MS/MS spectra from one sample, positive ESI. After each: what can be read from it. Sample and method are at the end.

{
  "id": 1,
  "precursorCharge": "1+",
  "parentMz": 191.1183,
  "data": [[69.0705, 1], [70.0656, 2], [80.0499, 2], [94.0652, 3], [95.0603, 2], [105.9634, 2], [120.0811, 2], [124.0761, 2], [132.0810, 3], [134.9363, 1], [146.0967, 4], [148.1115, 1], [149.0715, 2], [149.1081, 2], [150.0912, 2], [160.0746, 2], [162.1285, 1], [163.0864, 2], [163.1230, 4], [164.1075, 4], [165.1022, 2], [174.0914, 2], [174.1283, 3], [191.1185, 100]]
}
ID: Ion formula C11H15N2O+; adduct and structure open. RT = 3.0 min.
Assigned peaks: 191.1185: C11H15N2O+ precursor | 174.0914: C11H12NO+ (loss of NH3) | 165.1022: C9H13N2O+ (loss of C2H2) | 164.1075: C10H14NO+ (loss of HCN) | 163.1230: C10H15N2+ (loss of CO) | 163.0864: C9H11N2O+ (loss of C2H4) | 150.0912: C9H12NO+ (loss of C2H3N) | 149.1081: C9H13N2+ (loss of C2H2O) | 149.0715: C8H9N2O+ (loss of C3H6) | 146.0967: C10H12N+ (loss of CH3NO) | 132.0810: C9H10N+ (loss of C2H5NO) | 124.0761: C7H10NO+ (loss of C4H5N) | 120.0811: C8H10N+ (loss of C3H5NO) | 95.0603: C5H7N2+ (loss of C6H8O) | 94.0652: C6H8N+ (loss of C5H7NO) | 80.0499: C5H6N+ | 70.0656: C4H8N+ | 69.0705: C5H9+

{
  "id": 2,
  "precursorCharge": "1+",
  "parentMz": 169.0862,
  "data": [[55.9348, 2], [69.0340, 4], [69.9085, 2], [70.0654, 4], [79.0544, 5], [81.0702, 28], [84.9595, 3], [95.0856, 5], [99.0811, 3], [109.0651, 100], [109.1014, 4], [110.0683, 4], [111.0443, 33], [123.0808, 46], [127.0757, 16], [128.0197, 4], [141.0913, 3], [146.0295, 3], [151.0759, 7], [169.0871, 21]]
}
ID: Ion formula C9H13O3+; adduct and structure open. RT = 3.2 min.
Assigned peaks: 169.0871: C9H13O3+ precursor | 151.0759: C9H11O2+ (loss of H2O) | 127.0757: C7H11O2+ (loss of C2H2O) | 123.0808: C8H11O+ (loss of CH2O2) | 111.0443: C6H7O2+ (loss of C3H6O) | 109.0651: C7H9O+ (loss of C2H4O2) | 95.0856: C7H11+ (loss of C2H2O3) | 81.0702: C6H9+ (loss of C3H4O3) | 79.0544: C6H7+ (loss of C3H6O3)

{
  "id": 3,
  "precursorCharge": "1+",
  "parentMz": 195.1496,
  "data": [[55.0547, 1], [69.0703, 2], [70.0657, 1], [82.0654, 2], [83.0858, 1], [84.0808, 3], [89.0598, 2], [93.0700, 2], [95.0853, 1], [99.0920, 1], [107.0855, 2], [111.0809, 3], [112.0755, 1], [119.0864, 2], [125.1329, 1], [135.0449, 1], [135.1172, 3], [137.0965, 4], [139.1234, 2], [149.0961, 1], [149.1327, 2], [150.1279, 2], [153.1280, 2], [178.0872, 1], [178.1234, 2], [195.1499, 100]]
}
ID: Best ion formula, uncertain: C11H19N2O+. RT = 3.2 min.
Assigned peaks: 195.1499: C11H19N2O+ precursor | 178.1234: C11H16NO+ (loss of NH3) | 153.1280: C10H17O+ (loss of CH2N2) | 150.1279: C10H16N+ (loss of CH3NO) | 149.0961: C10H13O+ (loss of CH6N2) | 139.1234: C8H15N2+ (loss of C3H4O) | 137.0965: C9H13O+ (loss of C2H6N2) | 135.1172: C10H15+ (loss of CH4N2O) | 125.1329: C9H17+ (loss of C2H2N2O) | 119.0864: C9H11+ (loss of C2H8N2O) | 112.0755: C6H10NO+ (loss of C5H9N) | 111.0809: C7H11O+ (loss of C4H8N2) | 107.0855: C8H11+ (loss of C3H8N2O) | 99.0920: C5H11N2+ (loss of C6H8O) | 95.0853: C7H11+ | 93.0700: C7H9+ | 84.0808: C5H10N+ | 83.0858: C6H11+ | 82.0654: C5H8N+ | 70.0657: C4H8N+ | 69.0703: C5H9+ | 55.0547: C4H7+

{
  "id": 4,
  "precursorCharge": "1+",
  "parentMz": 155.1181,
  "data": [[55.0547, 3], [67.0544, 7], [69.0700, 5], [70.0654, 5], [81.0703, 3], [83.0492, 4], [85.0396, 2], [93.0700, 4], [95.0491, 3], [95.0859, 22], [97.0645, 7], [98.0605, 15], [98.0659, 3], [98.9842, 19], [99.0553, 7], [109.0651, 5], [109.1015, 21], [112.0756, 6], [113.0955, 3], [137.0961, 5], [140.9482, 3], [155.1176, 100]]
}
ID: Ion formula C8H15N2O+; adduct and structure open. RT = 3.1 min.
Assigned peaks: 155.1176: C8H15N2O+ precursor | 113.0955: C7H13O+ (loss of CH2N2) | 112.0756: C6H10NO+ (loss of C2H5N) | 109.0651: C7H9O+ (loss of CH6N2) | 99.0553: C4H7N2O+ (loss of C4H8) | 98.0605: C5H8NO+ (loss of C3H7N) | 97.0645: C6H9O+ (loss of C2H6N2) | 95.0859: C7H11+ (loss of CH4N2O) | 95.0491: C6H7O+ (loss of C2H8N2) | 93.0700: C7H9+ (loss of CH6N2O) | 85.0396: C3H5N2O+ (loss of C5H10) | 83.0492: C5H7O+ (loss of C3H8N2) | 81.0703: C6H9+ (loss of C2H6N2O) | 70.0654: C4H8N+ (loss of C4H7NO) | 69.0700: C5H9+ (loss of C3H6N2O) | 67.0544: C5H7+ (loss of C3H8N2O) | 55.0547: C4H7+

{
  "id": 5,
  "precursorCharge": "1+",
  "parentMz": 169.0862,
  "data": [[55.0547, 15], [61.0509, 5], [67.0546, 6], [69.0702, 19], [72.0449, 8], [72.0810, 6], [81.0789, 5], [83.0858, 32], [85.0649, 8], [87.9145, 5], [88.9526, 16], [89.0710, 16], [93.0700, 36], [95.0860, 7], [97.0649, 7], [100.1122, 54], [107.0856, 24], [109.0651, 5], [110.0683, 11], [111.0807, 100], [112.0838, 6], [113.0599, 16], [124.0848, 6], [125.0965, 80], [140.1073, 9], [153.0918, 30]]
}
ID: Ion formula C9H13O3+; adduct and structure open. RT = 3.1 min.
Assigned peaks: 125.0965: C8H13O+ (loss of CO2) | 113.0599: C6H9O2+ (loss of C3H4O) | 111.0807: C7H11O+ (loss of C2H2O2) | 109.0651: C7H9O+ (loss of C2H4O2) | 107.0856: C8H11+ (loss of CH2O3) | 97.0649: C6H9O+ (loss of C3H4O2) | 95.0860: C7H11+ (loss of C2H2O3) | 93.0700: C7H9+ (loss of C2H4O3) | 85.0649: C5H9O+ (loss of C4H4O2) | 83.0858: C6H11+ (loss of C3H2O3) | 69.0702: C5H9+ | 67.0546: C5H7+ | 55.0547: C4H7+

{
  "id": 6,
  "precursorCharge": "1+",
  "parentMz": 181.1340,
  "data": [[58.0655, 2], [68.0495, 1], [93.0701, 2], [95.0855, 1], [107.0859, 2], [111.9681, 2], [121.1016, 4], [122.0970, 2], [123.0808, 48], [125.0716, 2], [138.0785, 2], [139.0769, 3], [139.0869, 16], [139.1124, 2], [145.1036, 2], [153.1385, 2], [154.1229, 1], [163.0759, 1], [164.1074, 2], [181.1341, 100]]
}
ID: Ion formula C10H17N2O+; adduct and structure open. RT = 3.1 min.
Assigned peaks: 181.1341: C10H17N2O+ precursor | 164.1074: C10H14NO+ (loss of NH3) | 139.0869: C7H11N2O+ (loss of C3H6) | 123.0808: C8H11O+ (loss of C2H6N2) | 121.1016: C9H13+ (loss of CH4N2O) | 93.0701: C7H9+ (loss of C3H8N2O)

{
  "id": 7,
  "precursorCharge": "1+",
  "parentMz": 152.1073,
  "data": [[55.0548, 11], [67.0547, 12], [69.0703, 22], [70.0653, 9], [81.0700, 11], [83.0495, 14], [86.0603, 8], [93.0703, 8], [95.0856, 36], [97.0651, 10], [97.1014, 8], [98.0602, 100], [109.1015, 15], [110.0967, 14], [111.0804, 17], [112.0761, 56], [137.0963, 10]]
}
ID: Ion formula C9H14NO+; adduct and structure open. RT = 3.1 min.
Assigned peaks: 112.0761: C6H10NO+ (loss of C3H4) | 111.0804: C7H11O+ (loss of C2H3N) | 110.0967: C7H12N+ (loss of C2H2O) | 109.1015: C8H13+ (loss of HNCO) | 98.0602: C5H8NO+ (loss of C4H6) | 97.1014: C7H13+ (loss of C2HNO) | 97.0651: C6H9O+ (loss of C3H5N) | 95.0856: C7H11+ (loss of C2H3NO) | 93.0703: C7H9+ (loss of C2H5NO) | 86.0603: C4H8NO+ (loss of C5H6) | 83.0495: C5H7O+ (loss of C4H7N) | 81.0700: C6H9+ (loss of C3H5NO) | 70.0653: C4H8N+ (loss of C5H6O) | 69.0703: C5H9+ (loss of C4H5NO) | 67.0547: C5H7+ (loss of C4H7NO) | 55.0548: C4H7+ (loss of C5H7NO)

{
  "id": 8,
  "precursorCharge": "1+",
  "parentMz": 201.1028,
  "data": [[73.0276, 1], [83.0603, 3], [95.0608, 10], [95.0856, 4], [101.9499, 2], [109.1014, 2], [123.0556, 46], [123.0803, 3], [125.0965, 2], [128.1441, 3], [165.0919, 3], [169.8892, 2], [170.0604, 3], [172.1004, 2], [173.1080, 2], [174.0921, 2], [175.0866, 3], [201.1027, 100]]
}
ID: Ion formula C12H13N2O+; adduct and structure open. RT = 3.2 min.
Assigned peaks: 201.1027: C12H13N2O+ precursor | 175.0866: C10H11N2O+ (loss of C2H2) | 173.1080: C11H13N2+ (loss of CO) | 170.0604: C11H8NO+ (loss of CH5N) | 123.0803: C8H11O+ (loss of C4H2N2) | 123.0556: C6H7N2O+ (loss of C6H6) | 95.0608: C5H7N2+ | 83.0603: C4H7N2+

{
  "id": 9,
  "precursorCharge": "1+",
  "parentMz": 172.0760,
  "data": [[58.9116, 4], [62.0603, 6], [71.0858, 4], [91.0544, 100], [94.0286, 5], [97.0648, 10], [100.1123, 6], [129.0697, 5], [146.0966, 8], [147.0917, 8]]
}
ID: Ion formula C11H10NO+; adduct and structure open. RT = 3.1 min.
Assigned peaks: 129.0697: C10H9+ (loss of HNCO) | 94.0286: C5H4NO+ (loss of C6H6) | 91.0544: C7H7+ (loss of C4H3NO)

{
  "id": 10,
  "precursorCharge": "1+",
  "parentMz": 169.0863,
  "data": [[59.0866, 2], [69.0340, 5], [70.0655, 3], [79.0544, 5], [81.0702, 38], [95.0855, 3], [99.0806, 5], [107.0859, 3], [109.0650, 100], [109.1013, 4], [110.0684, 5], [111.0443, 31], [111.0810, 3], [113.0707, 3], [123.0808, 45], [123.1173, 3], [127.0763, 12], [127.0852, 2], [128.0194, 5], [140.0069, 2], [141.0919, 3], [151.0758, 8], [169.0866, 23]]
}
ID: Ion formula C9H13O3+; adduct and structure open. RT = 3.1 min.
Assigned peaks: 169.0866: C9H13O3+ precursor | 151.0758: C9H11O2+ (loss of H2O) | 127.0763: C7H11O2+ (loss of C2H2O) | 123.0808: C8H11O+ (loss of CH2O2) | 111.0443: C6H7O2+ (loss of C3H6O) | 109.0650: C7H9O+ (loss of C2H4O2) | 99.0806: C6H11O+ (loss of C3H2O2) | 81.0702: C6H9+ (loss of C3H4O3) | 79.0544: C6H7+ (loss of C3H6O3) | 69.0340: C4H5O+

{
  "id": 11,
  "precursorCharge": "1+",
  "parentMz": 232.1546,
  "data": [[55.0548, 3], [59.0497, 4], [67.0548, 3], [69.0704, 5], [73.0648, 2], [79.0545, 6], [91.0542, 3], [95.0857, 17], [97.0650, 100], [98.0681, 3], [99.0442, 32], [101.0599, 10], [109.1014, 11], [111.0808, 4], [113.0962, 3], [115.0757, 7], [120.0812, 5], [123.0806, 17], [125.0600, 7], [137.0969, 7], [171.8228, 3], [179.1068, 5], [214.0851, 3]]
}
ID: Likely formula C11H18O4 ([M+NH4]+, ion C11H22NO4+). RT = 3.2 min.
Assigned peaks: 179.1068: C11H15O2+ (loss of 2 H2O + NH3) | 137.0969: C9H13O+ (loss of C2H9NO3) | 125.0600: C7H9O2+ | 123.0806: C8H11O+ | 115.0757: C6H11O2+ | 109.1014: C8H13+ | 101.0599: C5H9O2+ | 99.0442: C5H7O2+ | 97.0650: C6H9O+ | 95.0857: C7H11+ | 79.0545: C6H7+ | 69.0704: C5H9+

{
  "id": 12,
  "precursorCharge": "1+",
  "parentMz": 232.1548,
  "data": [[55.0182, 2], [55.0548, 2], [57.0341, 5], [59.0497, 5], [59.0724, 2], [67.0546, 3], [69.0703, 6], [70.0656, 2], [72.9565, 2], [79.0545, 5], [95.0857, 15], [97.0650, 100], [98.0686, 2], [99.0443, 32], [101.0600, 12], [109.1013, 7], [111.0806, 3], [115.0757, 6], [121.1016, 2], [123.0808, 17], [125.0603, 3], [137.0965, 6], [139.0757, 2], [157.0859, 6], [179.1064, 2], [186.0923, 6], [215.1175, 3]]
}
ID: Likely formula C11H18O4 ([M+NH4]+, ion C11H22NO4+). RT = 3.1 min.
Assigned peaks: 157.0859: C8H13O3+ (loss of C3H9NO) | 137.0965: C9H13O+ (loss of C2H9NO3) | 123.0808: C8H11O+ | 115.0757: C6H11O2+ | 109.1013: C8H13+ | 101.0600: C5H9O2+ | 99.0443: C5H7O2+ | 97.0650: C6H9O+ | 95.0857: C7H11+ | 79.0545: C6H7+ | 69.0703: C5H9+ | 59.0497: C3H7O+ | 57.0341: C3H5O+

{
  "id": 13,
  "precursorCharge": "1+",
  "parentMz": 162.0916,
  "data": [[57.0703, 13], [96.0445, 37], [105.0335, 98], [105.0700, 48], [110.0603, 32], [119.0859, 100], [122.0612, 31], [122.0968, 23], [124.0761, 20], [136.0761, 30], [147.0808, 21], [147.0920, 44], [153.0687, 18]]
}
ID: Ion formula C10H12NO+; adduct and structure open. RT = 3.1 min.
Assigned peaks: 136.0761: C8H10NO+ (loss of C2H2) | 124.0761: C7H10NO+ (loss of C3H2) | 122.0612: C7H8NO+ (loss of C3H4) | 119.0859: C9H11+ (loss of HNCO) | 110.0603: C6H8NO+ (loss of C4H4) | 105.0700: C8H9+ (loss of C2H3NO) | 105.0335: C7H5O+ (loss of C3H7N) | 96.0445: C5H6NO+ (loss of C5H6) | 57.0703: C4H9+

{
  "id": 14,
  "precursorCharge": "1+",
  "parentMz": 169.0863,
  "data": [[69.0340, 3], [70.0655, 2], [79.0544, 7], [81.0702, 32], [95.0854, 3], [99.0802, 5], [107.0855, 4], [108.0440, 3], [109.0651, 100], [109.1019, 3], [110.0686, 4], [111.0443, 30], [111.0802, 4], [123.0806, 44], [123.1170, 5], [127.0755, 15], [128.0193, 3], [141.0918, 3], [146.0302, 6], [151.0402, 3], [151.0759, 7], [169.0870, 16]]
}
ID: Ion formula C9H13O3+; adduct and structure open. RT = 3.0 min.
Assigned peaks: 169.0870: C9H13O3+ precursor | 151.0759: C9H11O2+ (loss of H2O) | 127.0755: C7H11O2+ (loss of C2H2O) | 123.0806: C8H11O+ (loss of CH2O2) | 111.0443: C6H7O2+ (loss of C3H6O) | 109.0651: C7H9O+ (loss of C2H4O2) | 107.0855: C8H11+ (loss of CH2O3) | 99.0802: C6H11O+ (loss of C3H2O2) | 81.0702: C6H9+ (loss of C3H4O3) | 79.0544: C6H7+ (loss of C3H6O3)

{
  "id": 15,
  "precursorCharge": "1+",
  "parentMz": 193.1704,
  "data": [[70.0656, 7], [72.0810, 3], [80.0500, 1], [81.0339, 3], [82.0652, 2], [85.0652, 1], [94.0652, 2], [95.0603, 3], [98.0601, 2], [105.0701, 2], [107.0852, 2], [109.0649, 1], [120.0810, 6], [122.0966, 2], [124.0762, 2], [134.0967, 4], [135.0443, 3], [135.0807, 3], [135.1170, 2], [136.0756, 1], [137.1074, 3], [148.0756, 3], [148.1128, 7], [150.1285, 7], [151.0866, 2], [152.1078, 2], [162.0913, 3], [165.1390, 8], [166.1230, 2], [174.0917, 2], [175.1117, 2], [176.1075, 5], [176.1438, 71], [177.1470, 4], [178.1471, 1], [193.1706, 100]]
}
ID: Likely formula C12H20N2 ([M+H]+, ion C12H21N2+). RT = 3.0 min.
Assigned peaks: 193.1706: C12H21N2+ precursor | 176.1438: C12H18N+ (loss of NH3) | 165.1390: C10H17N2+ (loss of C2H4) | 150.1285: C10H16N+ (loss of C2H5N) | 148.1128: C10H14N+ (loss of C2H7N) | 134.0967: C9H12N+ (loss of C3H9N) | 120.0810: C8H10N+ (loss of C4H11N) | 72.0810: C4H10N+ | 70.0656: C4H8N+

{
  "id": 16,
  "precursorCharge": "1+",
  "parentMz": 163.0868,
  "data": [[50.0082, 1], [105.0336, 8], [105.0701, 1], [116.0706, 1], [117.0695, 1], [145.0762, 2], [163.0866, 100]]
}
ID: Ion formula C9H11N2O+; adduct and structure open. RT = 3.0 min.
Assigned peaks: 163.0866: C9H11N2O+ precursor | 145.0762: C9H9N2+ (loss of H2O) | 105.0701: C8H9+ (loss of CH2N2O) | 105.0336: C7H5O+ (loss of C2H6N2)

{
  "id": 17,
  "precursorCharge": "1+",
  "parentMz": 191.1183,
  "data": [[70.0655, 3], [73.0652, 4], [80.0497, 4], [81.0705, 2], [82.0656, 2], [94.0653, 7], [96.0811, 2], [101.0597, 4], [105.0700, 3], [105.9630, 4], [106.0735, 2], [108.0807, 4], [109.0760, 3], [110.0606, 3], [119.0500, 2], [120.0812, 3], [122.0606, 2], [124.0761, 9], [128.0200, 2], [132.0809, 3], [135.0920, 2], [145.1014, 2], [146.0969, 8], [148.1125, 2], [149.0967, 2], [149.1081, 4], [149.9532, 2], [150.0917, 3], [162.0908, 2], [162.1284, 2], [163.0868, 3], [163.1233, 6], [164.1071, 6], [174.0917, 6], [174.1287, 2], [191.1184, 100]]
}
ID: Ion formula C11H15N2O+; adduct and structure open. RT = 3.1 min.
Assigned peaks: 191.1184: C11H15N2O+ precursor | 174.0917: C11H12NO+ (loss of NH3) | 164.1071: C10H14NO+ (loss of HCN) | 163.1233: C10H15N2+ (loss of CO) | 163.0868: C9H11N2O+ (loss of C2H4) | 150.0917: C9H12NO+ (loss of C2H3N) | 149.1081: C9H13N2+ (loss of C2H2O) | 149.0967: C10H13O+ (loss of CH2N2) | 148.1125: C10H14N+ (loss of HNCO) | 146.0969: C10H12N+ (loss of CH3NO) | 135.0920: C8H11N2+ (loss of C3H4O) | 132.0809: C9H10N+ (loss of C2H5NO) | 124.0761: C7H10NO+ (loss of C4H5N) | 122.0606: C7H8NO+ (loss of C4H7N) | 120.0812: C8H10N+ (loss of C3H5NO) | 119.0500: C8H7O+ (loss of C3H8N2) | 110.0606: C6H8NO+ (loss of C5H7N) | 109.0760: C6H9N2+ (loss of C5H6O) | 108.0807: C7H10N+ (loss of C4H5NO) | 105.0700: C8H9+ (loss of C3H6N2O) | 96.0811: C6H10N+ (loss of C5H5NO) | 94.0653: C6H8N+ (loss of C5H7NO) | 82.0656: C5H8N+ | 81.0705: C6H9+ | 80.0497: C5H6N+ | 73.0652: C4H9O+ | 70.0655: C4H8N+

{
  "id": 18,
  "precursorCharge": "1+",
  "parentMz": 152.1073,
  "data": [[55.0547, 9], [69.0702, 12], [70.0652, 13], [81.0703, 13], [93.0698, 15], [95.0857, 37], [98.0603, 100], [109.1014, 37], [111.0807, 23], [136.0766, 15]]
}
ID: Ion formula C9H14NO+; adduct and structure open. RT = 3.0 min.
Assigned peaks: 136.0766: C8H10NO+ (loss of CH4) | 111.0807: C7H11O+ (loss of C2H3N) | 109.1014: C8H13+ (loss of HNCO) | 98.0603: C5H8NO+ (loss of C4H6) | 95.0857: C7H11+ (loss of C2H3NO) | 93.0698: C7H9+ (loss of C2H5NO) | 81.0703: C6H9+ (loss of C3H5NO) | 70.0652: C4H8N+ (loss of C5H6O) | 69.0702: C5H9+ (loss of C4H5NO) | 55.0547: C4H7+ (loss of C5H7NO)

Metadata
Organism or sample type: Homo sapiens
MS platform: Q Exactive
Material: tooth crown (enamel and dentin)
Treatment: hydrogen peroxide bleaching
Method: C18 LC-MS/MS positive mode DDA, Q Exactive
Study: phase 3 300 human teeth samples
Tags: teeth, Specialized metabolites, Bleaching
